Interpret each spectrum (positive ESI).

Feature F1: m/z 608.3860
[87.0443, 16] (C4H7O2+) / [89.0602, 97] (C4H9O2+) / [103.0400, 25] / [131.0700, 8] / [133.0858, 100] (C6H13O3+) / [134.0887, 7] / [147.0673, 4] / [175.0976, 8] / [177.1120, 53] (C8H17O4+) / [178.1138, 5] / [221.1374, 22] / [265.1633, 9] / [283.1776, 4] / [309.1897, 6] / [327.1997, 4] / [353.2217, 5] / [397.2451, 5] / [503.3091, 4] / [547.3337, 5] / [591.3592, 88] / [592.3637, 26] / [608.3857, 56] (C26H58NO14+ (precursor))
Call: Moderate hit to HO-PEG13-OH, OCCOCCOCCOCCOCCOCCOCCOCCOCCOCCOCCOCCOCCO; C26H54O14 as [M+NH4]+. The formula is firmer than the structure. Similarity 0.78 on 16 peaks. tR 158 s.

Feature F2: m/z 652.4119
[87.0439, 15] (C4H7O2+) / [89.0600, 95] (C4H9O2+) / [90.0629, 4] / [103.0397, 17] / [131.0714, 14] (C6H11O3+) / [133.0859, 100] (C6H13O3+) / [134.0894, 6] / [147.0644, 6] / [175.0953, 10] / [177.1123, 57] (C8H17O4+) / [178.1175, 6] / [221.1361, 18] / [265.1656, 8] / [283.1751, 4] / [309.1931, 4] / [327.2038, 6] / [397.2413, 4] / [591.3571, 5] / [635.3854, 81] (C28H59O15+ (NH3 lost)) / [636.3875, 22] / [637.3905, 7] / [652.4105, 82] (C28H62NO15+ (precursor))
Call: [M+NH4]+ of C28H58O15. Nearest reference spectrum HO-PEG14-OH, OCCOCCOCCOCCOCCOCCOCCOCCOCCOCCOCCOCCOCCOCCO; the fit is partial, so an isomer is as likely. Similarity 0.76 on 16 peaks. tR 160 s.

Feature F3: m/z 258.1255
[115.0549, 16] (C9H7+) / [116.0609, 14] / [125.0148, 3] / [132.0790, 4] / [133.0838, 6] / [151.0296, 11] / [153.0300, 5] / [168.0569, 100] (C9H11ClN+ (C4H10O2 lost)) / [169.0567, 10] / [170.0540, 14] / [186.0689, 10] (C9H13ClNO+ (C4H8O lost)) / [199.0979, 4] / [240.1160, 9] (C13H19ClNO+ (H2O lost)) / [258.1244, 62] (C13H21ClNO2+ (precursor))
Call: C13H21ClNO2+; most likely C13H20ClNO2 as [M+H]+. No structure assigned. Likely class: Benzene and substituted derivatives. Estimated probability 0.91. tR 163 s.
Ranked candidates for C13H20ClNO2 [M+H]+: CC(NC(C)(C)CO)C(O)c1cccc(Cl)c1 0.39; not listed 0.61

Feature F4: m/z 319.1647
[89.0582, 4] / [120.0809, 7] (C8H10N+) / [126.0949, 3] / [132.0805, 8] (C9H10N+) / [134.0601, 34] (C8H8NO+) / [135.0668, 12] / [136.0741, 6] / [138.0917, 5] (C8H12NO+) / [148.0752, 100] (C9H10NO+) / [149.0787, 9] / [166.0864, 81] (C9H12NO2+) / [167.0885, 8] / [176.0716, 9] (C10H10NO2+) / [194.0806, 68] (C10H12NO3+) / [195.0855, 9] / [259.1464, 5] / [273.1591, 18] (C16H21N2O2+ (CH2O2 lost)) / [274.1635, 4] / [291.1712, 14] (C16H23N2O3+ (CO lost)) / [301.1551, 18] (C17H21N2O3+ (H2O lost)) / [302.1574, 7] / [319.1643, 11] (C17H23N2O4+ (precursor))
Call: C17H23N2O4+; most likely C17H22N2O4 as [M+H]+. No structure assigned. Estimated probability 0.86. tR 167 s.

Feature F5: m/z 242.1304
[115.0537, 9] (C9H7+) / [116.0614, 6] / [151.0303, 8] / [168.0573, 100] (C9H11ClN+ (C4H10O lost)) / [169.0623, 6] / [170.0539, 6] / [186.0685, 39] (C9H13ClNO+ from *NC(C)C(O)c1cccc(Cl)c1) / [242.1302, 44] (C13H21ClNO+ (precursor))
Call: C13H20ClNO, seen as [M+H]+; assigned to threo-Dihydrobupropion, CC(NC(C)(C)C)C(O)c1cccc(Cl)c1. Likely class: Benzene and substituted derivatives. Estimated probability 0.96. tR 171 s.
Ranked candidates for C13H20ClNO [M+H]+: threo-Dihydrobupropion, CC(NC(C)(C)C)C(O)c1cccc(Cl)c1 0.96; not listed 0.04

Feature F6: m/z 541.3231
[80.0548, 5] / [87.0474, 5] / [89.0605, 30] (C4H9O2+) / [113.0603, 4] (C6H9O2+) / [124.0785, 6] / [125.0972, 5] (C8H13O+) / [133.0862, 30] (C6H13O3+) / [155.1000, 3] / [177.1132, 12] (C8H17O4+) / [188.1084, 3] / [197.1161, 5] / [215.1278, 100] (C11H19O4+) / [216.1311, 12] / [259.1549, 11] (C13H23O5+) / [283.1742, 4] / [285.1691, 3] / [303.1790, 17] / [304.1813, 4] / [347.2094, 7] / [391.2342, 3] / [523.3080, 10] / [539.2640, 3]
Call: C25H49O12+; most likely C25H48O12 as [M+H]+. No structure assigned. Estimated probability 0.93. tR 178 s.
Ranked candidates for C25H48O12 [M+H]+: O=C(O)CCCCCCCC(=O)OCCOCCOCCOCCOCCOCCOCCOCCO (in silico) 0.19; not listed 0.81

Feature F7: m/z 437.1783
[89.0615, 3] / [91.0572, 3] / [105.0677, 4] / [117.0735, 5] / [119.0862, 7] (C9H11+) / [131.0843, 4] / [133.0842, 4] / [134.1011, 3] / [142.0776, 5] / [147.0784, 3] / [157.1006, 3] / [159.1135, 3] / [175.1103, 13] (C10H16NaO+) / [177.1274, 4] (C12H17O+) / [235.1313, 27] (C12H20NaO3+) / [295.1567, 4] / [317.1352, 16] (C16H22NaO5+) / [377.1581, 83] (C18H26NaO7+ (C2H4O2 lost)) / [378.1656, 13] (C18H27NaO7+•) / [379.1596, 3] / [435.2345, 3] / [437.1783, 100] (C20H30NaO9+ (precursor))
Call: C20H30NaO9+; most likely C20H30O9 as [M+Na]+. No structure assigned. Estimated probability 0.96. tR 189 s.
Ranked candidates for C20H30O9 [M+Na]+: C=C(CCOC(C)=O)CC1CC(OC(C)=O)C(OC(C)=O)C(CCOC(C)=O)O1 0.11; CC(=O)OC(C)CC(CC(CC1CC2CC(CC(=O)O2)O1)OC(C)=O)OC(C)=O (in silico) 0.09; CC(=O)OC(C)CC(CC(CC1CC(OC(C)=O)C=CO1)OC(C)=O)OC(C)=O (in silico) 0.05; C=CC(CC(COC(C)=O)OC(C)=O)OC(C=C)CC(COC(C)=O)OC(C)=O 0.04; not listed 0.71

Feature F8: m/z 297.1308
[83.0141, 4] / [95.0861, 24] (C7H11+) / [96.0887, 2] / [105.0686, 2] / [110.1085, 2] / [121.1049, 2] / [147.0813, 2] (C10H11O+) / [152.0314, 2] / [152.0997, 2] / [153.1274, 2] (C10H17O+) / [155.1059, 12] / [175.1144, 4] / [177.1272, 2] (C12H17O+) / [189.0676, 2] / [203.1528, 2] / [215.1270, 9] / [235.1304, 9] (C12H20NaO3+ (CH2O3 lost)) / [237.1106, 23] (C11H18NaO4+ (C2H4O2 lost)) / [238.1222, 2] / [295.1508, 12] / [295.2343, 2] / [297.1317, 100] (C13H22NaO6+ (precursor))
Call: C13H22NaO6+; most likely C13H22O6 as [M+Na]+. No structure assigned. Estimated probability 0.94. tR 190 s.
Ranked candidates for C13H22O6 [M+Na]+: 2,2-bis(acetyloxymethyl)pentyl acetate, CCCC(COC(C)=O)(COC(C)=O)COC(C)=O 0.24; CCCCC(OC(C)=O)C(COC(C)=O)OC(C)=O (in silico) 0.04; 4,7-diacetyloxyheptyl acetate, CC(=O)OCCCC(CCCOC(C)=O)OC(C)=O 0.04; (3,5-diacetyloxy-2,4-dimethylpentyl) acetate, CC(=O)OCC(C)C(OC(C)=O)C(C)COC(C)=O 0.03; not listed 0.65

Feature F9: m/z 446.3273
[100.0757, 8] (C5H10NO+) / [123.0805, 8] (C8H11O+) / [128.0696, 18] / [147.1165, 6] (C11H15+) / [149.0237, 15] (C8H5O3+) / [156.1001, 6] / [159.1172, 6] (C12H15+) / [161.0938, 6] / [161.1322, 39] (C12H17+) / [162.1322, 10] / [193.0509, 8] / [237.0771, 13] / [271.2056, 27] (C19H27O+) / [272.2090, 6] / [273.2212, 5] (C19H29O+) / [381.2811, 6] (C26H37O2+ (CH7NO2 lost)) / [428.3167, 100] (C27H42NO3+ (H2O lost)) / [429.1124, 8] / [429.3181, 21] / [430.3306, 65] / [431.3406, 13] / [446.3261, 70] (C27H44NO4+ (precursor))
Call: Composition C27H44NO4+; not identified further. Likely class: Steroids and steroid derivatives. Estimated probability 1.00. tR 191 s.

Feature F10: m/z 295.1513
[79.0540, 2] (C6H7+) / [95.0853, 5] (C7H11+) / [102.0918, 2] / [135.1128, 2] / [137.0600, 2] (C8H9O2+) / [151.0730, 2] (C7H12NaO2+) / [153.1247, 9] (C8H18NaO+) / [154.1333, 3] / [173.1467, 2] / [175.1087, 5] (C10H16NaO+) / [210.9963, 1] / [213.1535, 1] / [216.1299, 2] / [217.9822, 2] / [223.1158, 1] / [233.1120, 2] / [235.1306, 27] (C12H20NaO3+ (C2H4O2 lost)) / [236.1374, 4] / [237.1111, 2] (C11H18NaO4+ (C3H6O lost)) / [253.1496, 2] / [293.1353, 4] / [295.1523, 100] (C14H24NaO5+ (precursor))
Call: C14H24NaO5+; most likely C14H24O5 as [M+Na]+. No structure assigned. Estimated probability 0.90. tR 194 s.
Ranked candidates for C14H24O5 [M+Na]+: CC(=O)OC1CC(C(C)(C)O)C(OC(C)=O)CC1C 0.32; CC(=O)OCC(C)C1OCC(OC(C)=O)C(C)C1C 0.05; CCC1(C(C)C)OC(OC(C)=O)C(OC(C)=O)C1C 0.05; [(3R,4S)-2-acetyloxy-4,5,5-triethyloxolan-3-yl] acetate, CCC1C(OC(C)=O)C(OC(C)=O)OC1(CC)CC 0.04; not listed 0.54

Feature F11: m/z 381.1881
[79.0542, 5] (C6H7+) / [91.0545, 2] (C7H7+) / [93.0693, 2] (C7H9+) / [95.0854, 2] (C7H11+) / [105.0692, 3] (C8H9+) / [119.0856, 5] (C9H11+) / [121.1028, 10] / [122.1032, 8] / [133.1001, 4] / [161.1333, 5] (C12H17+) / [162.1335, 2] / [179.1422, 4] / [201.1282, 2] (C14H17O+) / [237.1519, 2] / [259.1304, 2] (C14H20NaO3+) / [261.1468, 5] (C14H22NaO3+) / [319.1556, 4] / [321.1663, 23] (C16H26NaO5+ (C2H4O2 lost)) / [322.1725, 4] / [323.1617, 4] / [379.1689, 3] / [381.1882, 100] (C18H30NaO7+ (precursor))
Call: C18H30NaO7+; most likely C18H30O7 as [M+Na]+. No structure assigned. Estimated probability 0.92. tR 205 s.

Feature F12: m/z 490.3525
[119.0860, 4] (C9H11+) / [121.0663, 6] / [133.1024, 3] (C10H13+) / [135.0792, 4] / [145.1018, 4] (C11H13+) / [147.1169, 5] (C11H15+) / [159.1159, 5] / [161.0959, 5] (C11H13O+) / [161.1320, 25] (C12H17+) / [162.1383, 5] / [173.1334, 7] (C13H17+) / [255.2094, 11] / [273.2221, 21] (C19H29O+) / [274.2254, 7] / [383.2917, 6] / [412.3217, 18] (C27H42NO2+ (C2H6O3 lost)) / [413.3213, 5] / [430.3323, 58] (C27H44NO3+ (C2H4O2 lost)) / [431.3368, 17] / [472.3425, 11] (C29H46NO4+ (H2O lost)) / [473.3459, 3] / [490.3540, 100] (C29H48NO5+ (precursor))
Call: C29H48NO5+; most likely C29H47NO5 as [M+H]+. No structure assigned. Likely class: Steroids and steroid derivatives. Estimated probability 0.91. tR 208 s.
Ranked candidates for C29H47NO5 [M+H]+: CC(=O)OC1CC(CO)CNC12OC1CC3C4CCC5CC(O)CCC5(C)C4CCC3(C)C1C2C (in silico) 0.15; CC(=O)OC1CCC2(C)C(CCC3C2CCC2(C)C3CC3OC4(NCC(CO)CC4O)C(C)C32)C1 (in silico) 0.03; not listed 0.82

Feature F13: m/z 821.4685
[95.0494, 19] (C6H7O+) / [113.0959, 23] (C7H13O+) / [119.0857, 14] (C9H11+) / [133.1012, 21] (C10H13+) / [173.1328, 19] (C13H17+) / [175.1475, 24] (C13H19+) / [191.1432, 54] (C13H19O+) / [201.1273, 57] (C14H17O+) / [219.1380, 37] (C14H19O2+) / [237.1485, 17] (C14H21O3+) / [255.1613, 12] / [297.1732, 48] / [298.1803, 10] / [309.1693, 14] (C17H25O5+) / [315.1932, 30] / [333.2067, 22] (C20H29O4+) / [357.2051, 17] (C22H29O4+) / [375.2166, 100] (C22H31O5+) / [376.2213, 24] / [393.2278, 20] (C22H33O6+) / [411.1982, 27] / [433.2191, 25]
Call: Composition C44H69O14+; not identified further. Estimated probability 1.00. tR 232 s.
Ranked candidates for C22H34O7 [2M+H]+: Forskolin, C=CC1(C)CC(=O)C2(O)C(C)(O1)C(OC(C)=O)C(O)C1C(C)(C)CCC(O)C12C 0.23; Isoforskolin, C=CC1(C)CC(=O)C2(O)C(C)(O1)C(O)C(OC(C)=O)C1C(C)(C)CCC(O)C12C 0.05; not listed 0.72

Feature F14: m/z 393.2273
[83.0492, 20] (C5H7O+) / [95.0505, 27] / [95.0869, 11] / [119.0856, 30] (C9H11+) / [121.1023, 12] / [133.1010, 53] (C10H13+) / [135.0808, 15] (C9H11O+) / [158.1079, 12] / [173.1326, 32] (C13H17+) / [175.1461, 46] / [191.1427, 100] (C13H19O+) / [201.1272, 55] (C14H17O+) / [203.1426, 10] (C14H19O+) / [209.1542, 13] (C13H21O2+) / [219.1376, 65] (C14H19O2+) / [251.1627, 17] / [255.1583, 12] (C14H23O4+) / [297.1694, 98] (C16H25O5+ (C6H8O lost)) / [298.1735, 13] / [315.1941, 36] / [333.2078, 13] (C20H29O4+ (C2H4O2 lost)) / [375.2175, 10] (C22H31O5+ (H2O lost))
Call: Composition C22H33O6+; not identified further. Estimated probability 1.00. tR 234 s.

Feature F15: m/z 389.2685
[79.0547, 8] (C6H7+) / [81.0711, 7] / [93.0709, 9] (C7H9+) / [107.0857, 16] (C8H11+) / [119.0850, 15] (C9H11+) / [133.1009, 13] (C10H13+) / [143.0870, 8] / [145.1012, 27] (C11H13+) / [147.1170, 38] (C11H15+) / [149.1317, 44] (C11H17+) / [161.1323, 9] (C12H17+) / [171.1180, 12] (C13H15+) / [191.1442, 10] (C13H19O+) / [197.1322, 9] (C15H17+) / [199.1465, 13] / [211.1478, 9] (C16H19+) / [213.1645, 11] (C16H21+) / [325.2523, 71] (C23H33O+ (CH2O2 + H2O lost)) / [326.2572, 14] / [353.2480, 26] (C24H33O2+ (2 H2O lost)) / [371.2580, 100] (C24H35O3+ (H2O lost)) / [372.2618, 22]
Call: C24H37O4+; most likely C24H36O4 as [M+H]+. No structure assigned. Likely class: Steroids and steroid derivatives. Estimated probability 0.93. tR 234 s.
Ranked candidates for C24H36O4 [M+H]+: 3,12-Diketocholanic acid, CC(CCC(=O)O)C1CCC2C3CCC4CC(=O)CCC4(C)C3CC(=O)C12C 0.31; not listed 0.69

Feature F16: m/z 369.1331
[117.0342, 23] (C8H5O+) / [134.0370, 4] / [136.0502, 4] / [137.0598, 6] (C8H9O2+) / [145.0286, 76] (C9H5O2+) / [146.0333, 8] / [149.0601, 15] (C9H9O2+) / [151.0759, 10] (C9H11O2+) / [161.0602, 20] (C10H9O2+) / [175.0746, 5] / [177.0543, 100] (C10H9O3+) / [178.0561, 10] / [181.0648, 5] (C13H9O+) / [219.0640, 8] / [225.0883, 6] / [245.0811, 8] (C14H13O4+) / [253.0843, 9] / [285.1122, 43] (C17H17O4+ (C4H4O2 lost)) / [286.1153, 16] / [327.1920, 4] / [345.2085, 8] / [369.1332, 28] (C21H21O6+ (precursor))
Call: Level 2: curcumin | C21H20O6 | [M+H]+ | COc1cc(C=CC(=O)CC(=O)C=Cc2ccc(O)c(OC)c2)ccc1O Alternative with the same formula: COc1cc(C=CC(=O)C=C(O)C=Cc2ccc(O)c(OC)c2)ccc1O. Belongs to Phenylpropanoids and polyketides > Diarylheptanoids. tR 243 s.

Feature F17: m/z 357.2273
[79.0547, 11] (C6H7+) / [81.0705, 28] (C6H9+) / [93.0705, 16] (C7H9+) / [95.0853, 33] (C7H11+) / [97.1008, 5] (C7H13+) / [107.0855, 34] (C8H11+) / [109.1018, 8] (C8H13+) / [121.1016, 45] (C9H13+) / [122.1032, 3] / [135.1170, 28] (C10H15+) / [139.1119, 4] / [149.1311, 8] / [175.1473, 4] / [177.1631, 100] (C13H21+) / [178.1671, 11] / [195.1723, 8] / [217.1943, 6] / [235.2080, 3] / [237.1853, 8] (C15H25O2+) / [297.2079, 7]
Call: C19H33O6+; most likely C19H32O6 as [M+H]+. No structure assigned. Estimated probability 0.97. tR 260 s.

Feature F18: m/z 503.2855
[81.0698, 39] (C6H9+) / [91.0545, 16] (C7H7+) / [93.0697, 40] (C7H9+) / [95.0863, 46] (C7H11+) / [105.0692, 30] (C8H9+) / [119.0858, 24] (C9H11+) / [121.1007, 47] (C9H13+) / [133.1008, 52] (C10H13+) / [135.1179, 32] (C10H15+) / [147.1165, 56] (C11H15+) / [161.1299, 38] / [175.1474, 18] (C13H19+) / [203.1788, 100] (C15H23+) / [243.2097, 15] / [261.2210, 32] (C18H29O+) / [263.2007, 54] (C17H27O2+) / [264.2000, 15] / [281.2114, 17] (C17H29O3+) / [323.2159, 27] / [383.2446, 28] (C21H35O6+) / [415.1775, 17] / [433.2003, 19]
Call: Composition C25H43O10+; not identified further. Another ion of the same compound would help confirm this. Estimated probability 0.90. tR 265 s.

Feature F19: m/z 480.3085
[83.0869, 6] / [89.0596, 3] / [93.0670, 4] / [95.0847, 4] / [97.1022, 5] (C7H13+) / [109.1019, 8] (C8H13+) / [155.0076, 6] / [165.0896, 5] / [173.0191, 5] / [199.1666, 21] / [216.0623, 8] / [265.2566, 5] / [308.2932, 18] / [339.2881, 100] / [340.2931, 24] / [341.2943, 6] / [359.2250, 4] / [419.2558, 8] (C21H40O6P+ (C2H7NO lost)) / [443.3597, 4] / [462.3050, 7] / [463.3025, 3] / [480.3108, 8] (C23H47NO7P+ (precursor))
Call: LPE 18:1, C23H46NO7P, [M+H]+; lysophosphatidylethanolamine by its class-specific fragments. tR 288 s.

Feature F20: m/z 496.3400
[86.0975, 8] (C5H12N+) / [89.0598, 4] / [104.1071, 43] (C5H14NO+) / [124.9999, 15] (C2H6O4P+) / [133.0865, 3] / [184.0728, 72] (C5H15NO4P+) / [185.0755, 4] / [227.2003, 5] (C14H27O2+) / [478.3301, 6] (C24H49NO6P+ (H2O lost)) / [493.3132, 4] / [496.3407, 100] (C24H51NO7P+ (precursor))
Call: Fragments are those of a lysophosphatidylcholine. Mass fits LPC 16:0, C24H50NO7P, as [M+H]+. tR 291 s.

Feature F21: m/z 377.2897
[130.0648, 19] / [227.2006, 100] (C14H27O2+) / [228.2041, 14]
Call: C20H41O6+; most likely C20H40O6 as [M+H]+. No structure assigned. Likely class: Fatty Acyls. Estimated probability 0.98. tR 305 s.
Ranked candidates for C20H40O6 [M+H]+: 2-[2-[2-(2-hydroxyethoxy)ethoxy]ethoxy]ethyl dodecanoate, CCCCCCCCCCCC(=O)OCCOCCOCCOCCO 0.48; not listed 0.52

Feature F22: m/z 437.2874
[79.0556, 2] / [93.0743, 2] / [97.1042, 2] / [98.9854, 4] / [109.0991, 2] / [121.0987, 4] / [122.1106, 2] / [182.0764, 2] / [207.1657, 2] / [227.2019, 8] (C14H27O2+) / [261.2574, 2] (C19H33+) / [269.2497, 2] / [278.2077, 2] / [284.2671, 2] / [375.2836, 2] / [377.2659, 19] (C21H38NaO4+ (C2H4O2 lost)) / [378.2695, 5] / [392.2817, 2] / [394.3741, 2] / [421.3239, 2] / [435.3029, 3] / [437.2874, 100] (C23H42NaO6+ (precursor))
Call: Composition C23H42NaO6+; not identified further. Estimated probability 0.90. tR 363 s.

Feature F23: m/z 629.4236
[87.0442, 1] (C4H7O2+) / [89.0589, 1] (C4H9O2+) / [95.0850, 1] (C7H11+) / [171.1374, 1] (C10H19O2+) / [172.1408, 1] / [199.1679, 1] / [200.1720, 1] / [242.2821, 1] / [283.2636, 6] (C18H35O2+) / [284.2664, 1] / [457.2793, 2] (C22H42NaO8+) / [485.3073, 1] (C24H46NaO8+) / [626.4846, 1] / [627.4085, 4] / [629.4238, 100] (C32H62NaO10+ (precursor))
Call: C32H62NaO10+; most likely C32H62O10 as [M+Na]+. No structure assigned. Likely class: Fatty Acyls. Estimated probability 0.96. tR 394 s.
Ranked candidates for C32H62O10 [M+Na]+: CCCCCCCCCC(=O)OCCOCCOCCOCCOCCOCCOCCOC(=O)CCCCCCC 0.49; CCCCCCCCCC(=O)OCCOCCOCCOCCOCCOCCOCCOC(=O)C(CC)CCCC 0.21; not listed 0.30

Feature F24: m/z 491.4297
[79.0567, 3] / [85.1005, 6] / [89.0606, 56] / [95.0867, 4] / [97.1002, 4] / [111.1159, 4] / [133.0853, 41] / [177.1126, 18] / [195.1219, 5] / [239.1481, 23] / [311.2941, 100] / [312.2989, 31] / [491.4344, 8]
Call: No confident match or formula. tR 456 s.

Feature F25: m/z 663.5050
[171.1378, 6] (C10H19O2+) / [199.1691, 100] (C12H23O2+) / [200.1727, 10] / [227.2007, 99] (C14H27O2+) / [228.2042, 14] / [255.2316, 6] (C16H31O2+)
Call: Composition C36H71O10+; not identified further. Another ion of the same compound would help confirm this. Estimated probability 0.94. tR 458 s.

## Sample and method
Sample origin: Homo sapiens
Instrument: maXis
Preparation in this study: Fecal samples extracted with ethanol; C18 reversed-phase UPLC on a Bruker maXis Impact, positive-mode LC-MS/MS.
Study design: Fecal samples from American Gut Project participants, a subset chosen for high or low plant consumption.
Material: feces
Extract: ethanol
Method: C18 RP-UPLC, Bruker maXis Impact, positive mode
Project: AGP high/low plant consumption subset
MassIVE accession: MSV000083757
